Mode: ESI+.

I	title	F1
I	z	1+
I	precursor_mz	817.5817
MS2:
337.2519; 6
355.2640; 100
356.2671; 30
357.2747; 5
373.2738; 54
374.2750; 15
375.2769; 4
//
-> Composition C48H81O10+; not identified further. Likely class: Steroids and steroid derivatives. (p = 1.00). Observed at 322 s.
Assigned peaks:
m/z 373.2738 C24H37O3+
m/z 355.2640 C24H35O2+
m/z 337.2519 C24H33O+
Ranked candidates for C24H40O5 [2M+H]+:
cholic acid, CC(CCC(=O)O)C1CCC2C3C(O)CC4CC(O)CCC4(C)C3CC(O)C12C 0.30
none of these 0.70

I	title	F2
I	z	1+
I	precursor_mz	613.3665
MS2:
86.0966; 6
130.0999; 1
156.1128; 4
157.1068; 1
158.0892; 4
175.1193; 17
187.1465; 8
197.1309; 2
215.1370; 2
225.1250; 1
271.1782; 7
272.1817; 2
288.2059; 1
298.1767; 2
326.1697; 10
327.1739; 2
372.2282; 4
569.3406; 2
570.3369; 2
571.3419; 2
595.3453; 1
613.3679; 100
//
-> Ion C27H49N8O8+, likely [M+H]+ of C27H48N8O8; structure open. (p = 0.93). Observed at 203 s.
Assigned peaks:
m/z 613.3679 C27H49N8O8+ (precursor)
m/z 570.3369 C26H46N6O8+•
m/z 569.3406 C25H45N8O7+ (loss of C2H4O)
m/z 372.2282 C21H30N3O3+
m/z 175.1193 C6H15N4O2+
m/z 156.1128 C7H14N3O+
m/z 86.0966 C5H12N+

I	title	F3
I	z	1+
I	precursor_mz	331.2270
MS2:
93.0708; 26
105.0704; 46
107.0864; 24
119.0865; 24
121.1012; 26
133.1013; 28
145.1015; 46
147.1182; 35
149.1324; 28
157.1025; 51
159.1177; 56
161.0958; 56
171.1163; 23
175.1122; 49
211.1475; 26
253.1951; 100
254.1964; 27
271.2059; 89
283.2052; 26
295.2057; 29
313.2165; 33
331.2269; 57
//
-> Composition C21H31O3+; not identified further. (p = 1.00). Observed at 236 s.
Assigned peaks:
m/z 331.2269 C21H31O3+ (precursor)
m/z 313.2165 C21H29O2+ (loss of H2O)
m/z 295.2057 C21H27O+ (loss of 2 H2O)
m/z 283.2052 C20H27O+ (loss of CH4O2)
m/z 271.2059 C19H27O+ (loss of C2H4O2)
m/z 253.1951 C19H25+ (loss of C2H6O3)
m/z 211.1475 C16H19+
m/z 175.1122 C12H15O+
m/z 171.1163 C13H15+
m/z 161.0958 C11H13O+
m/z 159.1177 C12H15+
m/z 149.1324 C11H17+
m/z 145.1015 C11H13+
m/z 133.1013 C10H13+
m/z 121.1012 C9H13+
m/z 119.0865 C9H11+
m/z 107.0864 C8H11+
m/z 105.0704 C8H9+
m/z 93.0708 C7H9+

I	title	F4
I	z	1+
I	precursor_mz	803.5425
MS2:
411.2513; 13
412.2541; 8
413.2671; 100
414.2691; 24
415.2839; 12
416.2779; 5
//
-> Composition C48H76NaO8+; not identified further. Likely class: Steroids and steroid derivatives. (p = 1.00). Observed at 338 s.
Assigned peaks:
m/z 415.2839 C26H39O4+

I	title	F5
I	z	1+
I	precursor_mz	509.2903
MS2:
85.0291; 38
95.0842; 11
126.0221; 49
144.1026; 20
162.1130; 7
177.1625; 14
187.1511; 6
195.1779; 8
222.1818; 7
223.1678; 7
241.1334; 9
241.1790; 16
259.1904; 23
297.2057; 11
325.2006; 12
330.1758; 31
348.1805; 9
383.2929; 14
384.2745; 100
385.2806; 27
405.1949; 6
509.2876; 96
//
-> Ion C23H45N2O8S+, likely [M+H]+ of C23H44N2O8S; structure open. (p = 0.95). Observed at 257 s.
Assigned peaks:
m/z 509.2876 C23H45N2O8S+ (precursor)
m/z 405.1949 C19H33O7S+
m/z 384.2745 C21H38NO5+
m/z 325.2006 C18H29O5+
m/z 297.2057 C17H29O4+
m/z 259.1904 C14H27O4+
m/z 241.1790 C14H25O3+
m/z 241.1334 C15H17N2O+
m/z 187.1511 C11H23S+
m/z 162.1130 C7H16NO3+
m/z 144.1026 C7H14NO2+
m/z 126.0221 C2H8NO3S+
m/z 85.0291 C4H5O2+
Ranked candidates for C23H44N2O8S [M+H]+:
C[N+](C)(C)CC(CC(=O)[O-])OC(=O)CCCCCCCCCCCCC(=O)NCCS(=O)(=O)O (in silico) 0.22
none of these 0.78

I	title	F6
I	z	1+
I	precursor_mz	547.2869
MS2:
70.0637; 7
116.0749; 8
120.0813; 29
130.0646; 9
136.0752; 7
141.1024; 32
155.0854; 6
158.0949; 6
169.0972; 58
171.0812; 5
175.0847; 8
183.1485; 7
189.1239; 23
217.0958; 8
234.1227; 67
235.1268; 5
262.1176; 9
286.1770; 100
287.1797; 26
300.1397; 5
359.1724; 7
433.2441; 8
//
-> Ion C26H39N6O7+, likely [M+H]+ of C26H38N6O7; structure open. Likely class: Polypeptides. (p = 0.97). Observed at 206 s.
Assigned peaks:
m/z 433.2441 C22H33N4O5+
m/z 359.1724 C18H23N4O4+
m/z 286.1770 C13H24N3O4+
m/z 189.1239 C8H17N2O3+
m/z 183.1485 C10H19N2O+
m/z 171.0812 C12H11O+
m/z 169.0972 C8H13N2O2+
m/z 155.0854 C12H11+
m/z 141.1024 C7H13N2O+
m/z 136.0752 C8H10NO+
m/z 130.0646 C9H8N+
m/z 120.0813 C8H10N+
Ranked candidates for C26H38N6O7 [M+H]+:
CC(NC(=O)C1CCCN1C(=O)C(Cc1ccccc1)NC(=O)C(N)CC(N)=O)C(=O)NC(C(=O)O)C(C)C (in silico) 0.23
none of these 0.77

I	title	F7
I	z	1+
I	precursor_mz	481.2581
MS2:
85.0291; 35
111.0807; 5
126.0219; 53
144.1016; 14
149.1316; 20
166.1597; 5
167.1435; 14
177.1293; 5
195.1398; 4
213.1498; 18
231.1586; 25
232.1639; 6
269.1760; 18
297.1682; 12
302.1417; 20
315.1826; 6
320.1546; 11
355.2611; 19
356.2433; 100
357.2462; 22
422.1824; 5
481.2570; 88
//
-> Ion C21H41N2O8S+, likely [M+H]+ of C21H40N2O8S; structure open. (p = 0.96). Observed at 226 s.
Assigned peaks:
m/z 481.2570 C21H41N2O8S+ (precursor)
m/z 356.2433 C19H34NO5+
m/z 302.1417 C14H24NO4S+
m/z 269.1760 C15H25O4+
m/z 231.1586 C12H23O4+
m/z 167.1435 C11H19O+
m/z 166.1597 C11H20N+
m/z 149.1316 C11H17+
m/z 144.1016 C7H14NO2+
m/z 126.0219 C2H8NO3S+
m/z 111.0807 C7H11O+
m/z 85.0291 C4H5O2+
Ranked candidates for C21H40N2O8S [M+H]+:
C[N+](C)(C)CC(CC(=O)[O-])OC(=O)CCCCCCCCCCC(=O)NCCS(=O)(=O)O (in silico) 0.22
none of these 0.78

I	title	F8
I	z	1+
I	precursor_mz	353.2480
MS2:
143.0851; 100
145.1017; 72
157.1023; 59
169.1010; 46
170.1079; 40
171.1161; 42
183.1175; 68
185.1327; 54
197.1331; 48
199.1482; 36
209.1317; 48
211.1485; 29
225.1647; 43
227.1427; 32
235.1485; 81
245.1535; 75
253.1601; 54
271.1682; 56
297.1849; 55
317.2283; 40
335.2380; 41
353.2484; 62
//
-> Composition C24H33O2+; not identified further. Possibly formed in the source. (p = 1.00). Observed at 303 s.
Assigned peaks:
m/z 353.2484 C24H33O2+ (precursor)
m/z 335.2380 C24H31O+ (loss of H2O)
m/z 297.1849 C20H25O2+ (loss of C4H8)
m/z 271.1682 C18H23O2+ (loss of C6H10)
m/z 245.1535 C16H21O2+
m/z 235.1485 C18H19+
m/z 227.1427 C16H19O+
m/z 225.1647 C17H21+
m/z 211.1485 C16H19+
m/z 209.1317 C16H17+
m/z 199.1482 C15H19+
m/z 197.1331 C15H17+
m/z 185.1327 C14H17+
m/z 183.1175 C14H15+
m/z 171.1161 C13H15+
m/z 169.1010 C13H13+
m/z 145.1017 C11H13+
m/z 143.0851 C11H11+

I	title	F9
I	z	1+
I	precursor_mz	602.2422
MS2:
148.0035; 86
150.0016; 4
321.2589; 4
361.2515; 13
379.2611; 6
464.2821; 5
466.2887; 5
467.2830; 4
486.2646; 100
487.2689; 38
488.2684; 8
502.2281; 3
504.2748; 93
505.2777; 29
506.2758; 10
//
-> C26H45NO9S2, [M+Na]+, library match (level 2). SMILES CC(CCC(=O)NCCS(=O)(=O)O)C1CCC2C3CCC4CC(OS(=O)(=O)O)CCC4(C)C3CC(O)C12C Ambiguous: CC(CCC(=O)NCCS(=O)(=O)O)C1CCC2C3C(O)CC4CC(OS(=O)(=O)O)CCC4(C)C3CCC12C fits too. Observed at 272 s.
Assigned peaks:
m/z 504.2748 C26H43NNaO5S+ (loss of H2O4S)
m/z 486.2646 C25H42O7S+•

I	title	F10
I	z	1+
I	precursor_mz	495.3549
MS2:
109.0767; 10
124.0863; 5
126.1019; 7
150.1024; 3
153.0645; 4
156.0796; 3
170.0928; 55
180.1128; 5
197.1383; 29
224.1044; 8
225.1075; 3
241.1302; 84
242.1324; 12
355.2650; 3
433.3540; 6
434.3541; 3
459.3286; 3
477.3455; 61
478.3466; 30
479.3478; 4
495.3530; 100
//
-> Ion C26H47N4O5+, likely [M+H]+ of C26H46N4O5; structure open. (p = 0.97). Observed at 293 s.
Assigned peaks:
m/z 495.3530 C26H47N4O5+ (precursor)
m/z 477.3455 C26H45N4O4+ (loss of H2O)
m/z 433.3540 C25H45N4O2+ (loss of CH2O3)
m/z 241.1302 C10H17N4O3+
m/z 180.1128 C9H14N3O+
m/z 170.0928 C7H12N3O2+
m/z 126.1019 C6H12N3+
m/z 124.0863 C6H10N3+
m/z 109.0767 C6H9N2+
Ranked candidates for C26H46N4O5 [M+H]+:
CCCCCCCCCCCCCC(O)CC(=O)NCCC(=O)NC(Cc1cncn1C)C(=O)O (in silico) 0.06
Cn1cncc1CC(NC(=O)CCNC(=O)CCCCCCCCCCCCCCCO)C(=O)O (in silico) 0.04
none of these 0.90

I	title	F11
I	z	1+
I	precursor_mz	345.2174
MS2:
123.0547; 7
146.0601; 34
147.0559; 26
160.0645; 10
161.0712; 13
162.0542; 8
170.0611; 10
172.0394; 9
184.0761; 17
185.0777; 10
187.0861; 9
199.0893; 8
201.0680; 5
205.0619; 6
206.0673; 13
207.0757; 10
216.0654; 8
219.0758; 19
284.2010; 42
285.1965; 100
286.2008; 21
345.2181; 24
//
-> Ion C20H29N2O3+, likely [M+H]+ of C20H28N2O3; structure open. (p = 0.84). Observed at 329 s.
Assigned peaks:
m/z 345.2181 C20H29N2O3+ (precursor)
m/z 285.1965 C18H25N2O+ (loss of C2H4O2)
m/z 284.2010 C19H26NO+ (loss of CH3NO2)
m/z 219.0758 C11H11N2O3+
m/z 216.0654 C12H10NO3+
m/z 207.0757 C10H11N2O3+
m/z 187.0861 C11H11N2O+
m/z 184.0761 C12H10NO+
m/z 172.0394 C10H6NO2+
m/z 162.0542 C9H8NO2+
m/z 161.0712 C9H9N2O+
m/z 147.0559 C8H7N2O+
m/z 146.0601 C9H8NO+
m/z 123.0547 C6H7N2O+

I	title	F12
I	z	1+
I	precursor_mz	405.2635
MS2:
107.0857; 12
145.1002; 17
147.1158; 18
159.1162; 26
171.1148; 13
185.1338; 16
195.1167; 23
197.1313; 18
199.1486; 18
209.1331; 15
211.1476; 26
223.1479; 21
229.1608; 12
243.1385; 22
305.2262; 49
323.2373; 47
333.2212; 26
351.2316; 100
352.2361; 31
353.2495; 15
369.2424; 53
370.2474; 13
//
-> Neutral formula C24H36O5 ([M+H]+); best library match 3a-7,12-diketo-cholanic-acid, SMILES CC(CCC(=O)O)C1CCC2C3C(=O)CC4CC(O)CCC4(C)C3CC(=O)C12C. Observed at 288 s.
Assigned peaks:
m/z 369.2424 C24H33O3+ (loss of 2 H2O)
m/z 351.2316 C24H31O2+ (loss of 3 H2O)
m/z 333.2212 C24H29O+ (loss of H8O4)
m/z 323.2373 C23H31O+ (loss of CH6O4)
m/z 305.2262 C23H29+
m/z 243.1385 C16H19O2+
m/z 211.1476 C16H19+
m/z 209.1331 C16H17+
m/z 199.1486 C15H19+
m/z 195.1167 C15H15+
m/z 159.1162 C12H15+
m/z 107.0857 C8H11+

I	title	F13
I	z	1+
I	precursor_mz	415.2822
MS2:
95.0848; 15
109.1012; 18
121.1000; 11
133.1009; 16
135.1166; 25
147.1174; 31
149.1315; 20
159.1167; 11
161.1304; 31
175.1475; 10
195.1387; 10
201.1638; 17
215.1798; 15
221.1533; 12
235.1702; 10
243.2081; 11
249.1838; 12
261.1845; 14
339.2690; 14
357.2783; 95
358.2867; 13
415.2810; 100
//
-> Composition C24H40NaO4+; not identified further. (p = 1.00). Observed at 344 s.
Assigned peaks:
m/z 415.2810 C24H40NaO4+ (precursor)
m/z 358.2867 C24H38O2+•
m/z 357.2783 C24H37O2+ (loss of H3NaO2)
m/z 339.2690 C24H35O+ (loss of H5NaO3)
m/z 261.1845 C17H25O2+
m/z 235.1702 C15H23O2+
m/z 221.1533 C14H21O2+
m/z 215.1798 C16H23+
m/z 201.1638 C15H21+
m/z 195.1387 C12H19O2+
m/z 175.1475 C13H19+
m/z 159.1167 C12H15+
m/z 149.1315 C11H17+
m/z 147.1174 C11H15+
m/z 135.1166 C10H15+
m/z 133.1009 C10H13+
m/z 109.1012 C8H13+
m/z 95.0848 C7H11+

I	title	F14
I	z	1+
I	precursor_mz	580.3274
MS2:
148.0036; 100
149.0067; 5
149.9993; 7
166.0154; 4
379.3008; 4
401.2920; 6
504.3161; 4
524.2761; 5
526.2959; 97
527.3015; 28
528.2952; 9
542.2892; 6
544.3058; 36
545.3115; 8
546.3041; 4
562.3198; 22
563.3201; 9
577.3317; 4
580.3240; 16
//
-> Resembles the [M+Na]+ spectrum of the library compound (CC(CCC(O)C(C)C(=O)NCCS(=O)(=O)O)C1CCC2C3C(O)CC4CC(O)CCC4(C)C3CC(O)C12C, m/z 596.3228); the precursor differs by -O. Likely C29H51NO7S, observed as [M+Na]+. Probably one oxygen fewer (a deoxy form); the site is not known. Treat the relationship as a lead only. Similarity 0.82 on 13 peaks. Observed at 317 s.
Assigned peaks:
m/z 580.3240 C29H51NNaO7S+ (precursor)
m/z 562.3198 C29H49NNaO6S+ (loss of H2O)
m/z 528.2952 C25H47NNaO7S+ (loss of C4H4)
m/z 504.3161 C29H46NO4S+ (loss of H5NaO3)
m/z 149.9993 C5H5NNaOS+

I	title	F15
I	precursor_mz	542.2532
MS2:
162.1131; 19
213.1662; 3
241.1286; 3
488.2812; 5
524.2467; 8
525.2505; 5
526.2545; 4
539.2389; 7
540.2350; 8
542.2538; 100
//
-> Unassigned. Observed at 307 s.

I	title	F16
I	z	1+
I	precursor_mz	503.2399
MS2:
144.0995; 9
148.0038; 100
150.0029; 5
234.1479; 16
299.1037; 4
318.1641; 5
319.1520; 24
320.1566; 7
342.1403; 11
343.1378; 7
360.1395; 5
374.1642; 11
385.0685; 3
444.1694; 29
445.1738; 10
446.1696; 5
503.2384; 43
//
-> Ion C21H40N2NaO8S+, likely [M+Na]+ of C21H40N2O8S; structure open. (p = 0.95). Observed at 226 s.
Assigned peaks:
m/z 503.2384 C21H40N2NaO8S+ (precursor)
m/z 374.1642 C17H28NO6S+
m/z 343.1378 C14H24NaO8+
m/z 234.1479 C14H20NO2+
m/z 150.0029 C3H4NO6+
Ranked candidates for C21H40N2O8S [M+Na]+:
C[N+](C)(C)CC(CC(=O)[O-])OC(=O)CCCCCCCCCCC(=O)NCCS(=O)(=O)O (in silico) 0.22
none of these 0.78

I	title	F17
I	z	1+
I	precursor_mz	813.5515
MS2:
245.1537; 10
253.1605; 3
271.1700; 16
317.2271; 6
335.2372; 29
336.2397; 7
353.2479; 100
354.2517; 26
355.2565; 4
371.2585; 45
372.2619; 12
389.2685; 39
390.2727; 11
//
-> Composition C48H77O10+; not identified further. Likely class: Steroids and steroid derivatives. (p = 1.00). Observed at 302 s.
Assigned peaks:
m/z 389.2685 C24H37O4+
m/z 371.2585 C24H35O3+
m/z 353.2479 C24H33O2+
m/z 335.2372 C24H31O+
m/z 317.2271 C24H29+
m/z 271.1700 C18H23O2+
m/z 245.1537 C16H21O2+

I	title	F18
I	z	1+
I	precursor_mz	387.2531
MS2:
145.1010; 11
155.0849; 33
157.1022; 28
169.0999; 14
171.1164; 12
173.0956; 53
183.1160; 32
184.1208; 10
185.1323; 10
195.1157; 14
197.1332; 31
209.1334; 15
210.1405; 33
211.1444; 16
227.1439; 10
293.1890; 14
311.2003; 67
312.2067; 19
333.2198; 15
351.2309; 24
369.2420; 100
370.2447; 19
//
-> Composition C24H35O4+; not identified further. Likely class: Steroids and steroid derivatives. (p = 1.00). Observed at 329 s.
Assigned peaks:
m/z 369.2420 C24H33O3+ (loss of H2O)
m/z 351.2309 C24H31O2+ (loss of 2 H2O)
m/z 311.2003 C21H27O2+ (loss of C3H8O2)
m/z 293.1890 C21H25O+ (loss of C3H10O3)
m/z 227.1439 C16H19O+
m/z 210.1405 C16H18+•
m/z 209.1334 C16H17+
m/z 197.1332 C15H17+
m/z 185.1323 C14H17+
m/z 183.1160 C14H15+
m/z 173.0956 C12H13O+
m/z 171.1164 C13H15+
m/z 157.1022 C12H13+
m/z 155.0849 C12H11+
m/z 145.1010 C11H13+
Ranked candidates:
12alpha-hydroxy-3-oxochola-4,6-dien-24-oate, CC(CCC(=O)O)C1CCC2C3C=CC4=CC(=O)CCC4(C)C3CC(O)C12C as [M+H]+ 0.30
7alpha,12alpha-dihydroxy-3-oxochol-4-en-24-oate, CC(CCC(=O)O)C1CCC2C3C(O)CC4=CC(=O)CCC4(C)C3CC(O)C12C as [M+H-H2O]+ 0.05
none of these 0.65

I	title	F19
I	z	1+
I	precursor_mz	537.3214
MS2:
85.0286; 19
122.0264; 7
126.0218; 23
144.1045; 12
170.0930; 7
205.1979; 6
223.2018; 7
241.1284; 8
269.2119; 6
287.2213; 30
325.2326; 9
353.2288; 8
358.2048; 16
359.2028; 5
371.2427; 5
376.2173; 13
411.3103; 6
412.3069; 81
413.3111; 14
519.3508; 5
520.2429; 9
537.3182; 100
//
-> Ion C25H49N2O8S+, likely [M+H]+ of C25H48N2O8S; structure open. Likely class: Fatty Acyls. (p = 0.91). Observed at 285 s.
Assigned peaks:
m/z 537.3182 C25H49N2O8S+ (precursor)
m/z 412.3069 C23H42NO5+
m/z 411.3103 C24H43O5+
m/z 371.2427 C20H35O6+
m/z 359.2028 C22H31O2S+
m/z 358.2048 C18H32NO4S+
m/z 353.2288 C15H33N2O7+
m/z 325.2326 C14H33N2O6+
m/z 287.2213 C16H31O4+
m/z 269.2119 C16H29O3+
m/z 241.1284 C9H21O7+
m/z 126.0218 C2H8NO3S+
m/z 122.0264 C3H8NO2S+
m/z 85.0286 C4H5O2+
Ranked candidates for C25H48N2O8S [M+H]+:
C[N+](C)(C)CC(CC(=O)[O-])OC(=O)CCCCCCCCCCCCCCC(=O)NCCS(=O)(=O)O (in silico) 0.22
none of these 0.78

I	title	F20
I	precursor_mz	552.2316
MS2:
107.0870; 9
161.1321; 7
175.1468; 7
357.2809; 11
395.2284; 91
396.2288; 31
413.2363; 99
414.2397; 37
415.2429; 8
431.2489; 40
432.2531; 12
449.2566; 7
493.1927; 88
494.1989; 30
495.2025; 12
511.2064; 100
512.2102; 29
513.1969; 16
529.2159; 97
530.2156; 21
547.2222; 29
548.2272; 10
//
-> Unassigned. Observed at 325 s.

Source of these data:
Source: Acinonyx jubatus
Acquired on: maXis
Preparation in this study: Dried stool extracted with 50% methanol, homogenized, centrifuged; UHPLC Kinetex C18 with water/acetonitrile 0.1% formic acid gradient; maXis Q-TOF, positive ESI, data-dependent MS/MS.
Health: healthy
Time: day 13 of diet change
Material: feces
Project: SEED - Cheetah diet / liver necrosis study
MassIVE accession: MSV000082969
